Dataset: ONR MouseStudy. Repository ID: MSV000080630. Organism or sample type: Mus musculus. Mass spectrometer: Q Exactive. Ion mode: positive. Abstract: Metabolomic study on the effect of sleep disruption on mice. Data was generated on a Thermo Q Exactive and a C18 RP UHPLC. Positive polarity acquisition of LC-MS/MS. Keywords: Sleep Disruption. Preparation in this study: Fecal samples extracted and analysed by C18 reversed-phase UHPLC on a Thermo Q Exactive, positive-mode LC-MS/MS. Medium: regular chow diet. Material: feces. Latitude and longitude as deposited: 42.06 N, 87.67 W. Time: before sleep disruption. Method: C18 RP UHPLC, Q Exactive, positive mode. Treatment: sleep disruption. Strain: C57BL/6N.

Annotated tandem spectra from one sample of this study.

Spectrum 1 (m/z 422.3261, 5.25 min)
69.0702	28	C5H9+
81.0700	61	C6H9+
93.0700	41	C7H9+
95.0855	100	C7H11+
105.0699	29	C8H9+
107.0856	66	C8H11+
109.1012	67	C8H13+
119.0856	44	C9H11+
121.1012	59
123.1168	29	C9H15+
133.1011	45
135.1168	38	C10H15+
145.1013	63	C11H13+
146.9814	40
147.1169	51	C11H15+
149.1326	38	C11H17+
159.1169	46	C12H15+
161.1324	51	C12H17+
173.1321	29	C13H17+
175.1481	30	C13H19+
177.1638	42	C13H21+
187.1481	45	C14H19+
189.1633	28	C14H21+
201.1638	60	C15H21+
203.1790	40
309.2576	53	C23H33+ loss of C2H11NO4
355.2626	39	C24H35O2+ loss of CH9NO2
373.2731	32	C24H37O3+ loss of CH7NO
Interpretation: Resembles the [M+NH4]+ spectrum of 12-Ketolithocholic acid (CC(CCC(=O)O)C1CCC2C3CCC4CC(O)CCC4(C)C3CC(=O)C12C, m/z 408.3108); the precursor differs by +CH2. Likely C25H40O4, observed as [M+NH4]+. Probably one more CH2 (methylated form or homolog); the site is not known. Treat the relationship as a lead only.

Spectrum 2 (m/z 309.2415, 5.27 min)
55.0548	24	C4H7+
57.0704	21	C4H9+
67.0546	60	C5H7+
69.0702	38	C5H9+
71.0858	70	C5H11+
79.0545	34	C6H7+
81.0701	73	C6H9+
83.0857	39	C6H11+
91.0542	23	C7H7+
93.0700	63	C7H9+
95.0491	22	C6H7O+
95.0856	58	C7H11+
97.1012	39	C7H13+
99.0805	63	C6H11O+
105.0699	25	C8H9+
107.0855	46	C8H11+
109.1013	51	C8H13+
111.0804	21	C7H11O+ loss of C12H22O2
121.1012	40
125.0963	44	C8H13O+ loss of C11H20O2
133.1012	32
135.1167	41	C10H15+ loss of C9H18O3
147.1167	30	C11H15+ loss of C8H18O3
149.1326	27	C11H17+ loss of C8H16O3
151.1118	40	C10H15O+ loss of C9H18O2
161.1326	23	C12H17+ loss of C7H16O3
175.1482	20	C13H19+ loss of C6H14O3
277.2159	100	C18H29O2+ loss of CH4O
Interpretation: Composition C19H33O3+; not identified further. Likely class: Fatty Acyls.

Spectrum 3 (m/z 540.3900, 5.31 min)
59.0609	37
67.0546	54	C5H7+
69.0701	39	C5H9+
71.0859	41	C5H11+
79.0544	36	C6H7+
81.0700	76	C6H9+
83.0857	31	C6H11+
91.0546	35	C7H7+
93.0700	64	C7H9+
95.0855	100	C7H11+
97.1011	29	C7H13+
99.0803	40	C6H11O+
105.0698	27	C8H9+
107.0857	36	C8H11+
109.1012	59	C8H13+
119.0856	42	C9H11+
121.1012	47
123.1166	29	C9H15+
125.0960	27	C8H13O+
131.0856	30	C10H11+
133.1013	36
135.1166	29	C10H15+
145.1013	33	C11H13+
147.1165	34	C11H15+
151.1118	24	C10H15O+
155.0105	25
161.1327	32	C12H17+
173.1325	27	C13H17+
Interpretation: Likely formula C30H50O7 ([M+NH4]+, ion C30H54NO7+).

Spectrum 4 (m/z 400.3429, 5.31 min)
55.0547	8	C4H7+
57.0704	14	C4H9+
60.0813	11	C3H10N+
69.0703	7	C5H9+
71.0859	5	C5H11+
81.0700	12	C6H9+
83.0857	8	C6H11+
85.0285	100	C4H5O2+
93.0699	6	C7H9+
95.0856	17	C7H11+
97.1012	6	C7H13+
101.0962	5	C6H13O+
107.0854	7	C8H11+
109.1011	11	C8H13+
119.0853	6	C9H11+
121.1013	8
123.1168	7	C9H15+
133.1010	7
135.1167	9	C10H15+
147.1168	7	C11H15+
149.1329	6	C11H17+
151.0754	6	C9H11O2+
161.1326	8	C12H17+
175.1482	7	C13H19+
189.1640	6	C14H21+
199.0726	12
215.1799	7	C16H23+ loss of C7H23NO4
400.3407	45	precursor
Interpretation: Fragments are those of a acylcarnitine. Mass fits CAR 16:0, C23H45NO4, as [M+H]+. The spectrum gives chain length, not branching or attachment site.

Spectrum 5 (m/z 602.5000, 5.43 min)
55.0547	18	C4H7+
67.0546	39	C5H7+
69.0703	33	C5H9+
71.0859	37	C5H11+
81.0701	77	C6H9+
83.0857	30	C6H11+
89.0599	34
93.0699	29	C7H9+
95.0856	77	C7H11+
97.1013	45	C7H13+
99.0805	29	C6H11O+
105.0699	16	C8H9+
107.0857	26	C8H11+
109.1013	53	C8H13+
119.0856	18	C9H11+
121.1012	38
123.1168	32	C9H15+
125.0962	31	C8H13O+
131.0858	16	C10H11+
133.1011	23
135.1166	33	C10H15+
147.1169	26	C11H15+
161.1326	27	C12H17+
217.1957	16	C16H25+
261.2213	30	C18H29O+
279.2314	100	C18H31O2+
280.2337	19
297.2425	41	C18H33O3+
Interpretation: Likely formula C34H64O7 ([M+NH4]+, ion C34H68NO7+).

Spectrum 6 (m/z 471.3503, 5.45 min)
57.0705	55	C4H9+
67.0547	34	C5H7+
69.0703	33	C5H9+
71.0860	43	C5H11+
81.0701	68	C6H9+
89.0598	71
93.0699	42	C7H9+
95.0855	100	C7H11+
107.0858	56	C8H11+
109.1012	62	C8H13+
119.0856	66	C9H11+
121.1011	61
123.1169	32	C9H15+
125.0961	33	C8H13O+
133.0860	39
133.1011	40
135.1171	37	C10H15+
139.1120	35	C9H15O+
147.1169	50	C11H15+
149.1325	34	C11H17+
159.1169	36	C12H15+
161.1329	65	C12H17+
173.1321	43	C13H17+
175.1480	48	C13H19+
201.1637	43	C15H21+
219.1744	68	C15H23O+
435.3247	46	C30H43O2+ loss of 2 H2O
453.3385	64	C30H45O3+ loss of H2O
Interpretation: Likely formula C30H46O4 ([M+H]+, ion C30H47O4+). Likely class: Prenol lipids.

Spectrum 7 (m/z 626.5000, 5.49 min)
55.0548	26	C4H7+
59.0609	22
67.0546	56	C5H7+
69.0703	44	C5H9+
71.0859	40	C5H11+
81.0701	94	C6H9+
83.0857	33	C6H11+
93.0699	53	C7H9+
95.0855	100	C7H11+
97.1011	38	C7H13+
99.0803	22	C6H11O+
105.0699	22	C8H9+
107.0855	43	C8H11+
109.1013	52	C8H13+
119.0855	30	C9H11+
121.1013	39
123.1169	25	C9H15+
125.0963	27	C8H13O+
131.0854	23	C10H11+
133.1013	23
135.1167	32	C10H15+
147.1167	26	C11H15+
149.1325	29	C11H17+
161.1328	23	C12H17+
277.2157	51	C18H29O2+
279.2312	41	C18H31O2+
295.2256	31	C18H31O3+
401.3415	22
Interpretation: Likely formula C36H64O7 ([M+NH4]+, ion C36H68NO7+). Likely class: Fatty Acyls.

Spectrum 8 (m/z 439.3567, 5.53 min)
57.0704	33	C4H9+
71.0858	26	C5H11+
73.0287	30	C3H5O2+
81.0700	20	C6H9+
85.1013	20	C6H13+
89.0598	100
93.0700	12	C7H9+
95.0855	57	C7H11+
107.0855	23	C8H11+
109.1012	28	C8H13+
111.0805	15	C7H11O+
119.0856	16	C9H11+
121.1011	22
123.1167	13	C9H15+
133.0859	67
133.1009	17
135.1168	26	C10H15+
139.1118	16	C9H15O+
147.1167	14	C11H15+
149.1326	26	C11H17+
161.1326	16	C12H17+
165.0912	13	C10H13O2+
175.1481	16	C13H19+
201.1637	12	C15H21+
219.1744	14	C15H23O+
239.1490	49
245.1899	24	C17H25O+ loss of C13H22O
421.3505	15
Interpretation: Composition C30H47O2+; not identified further.
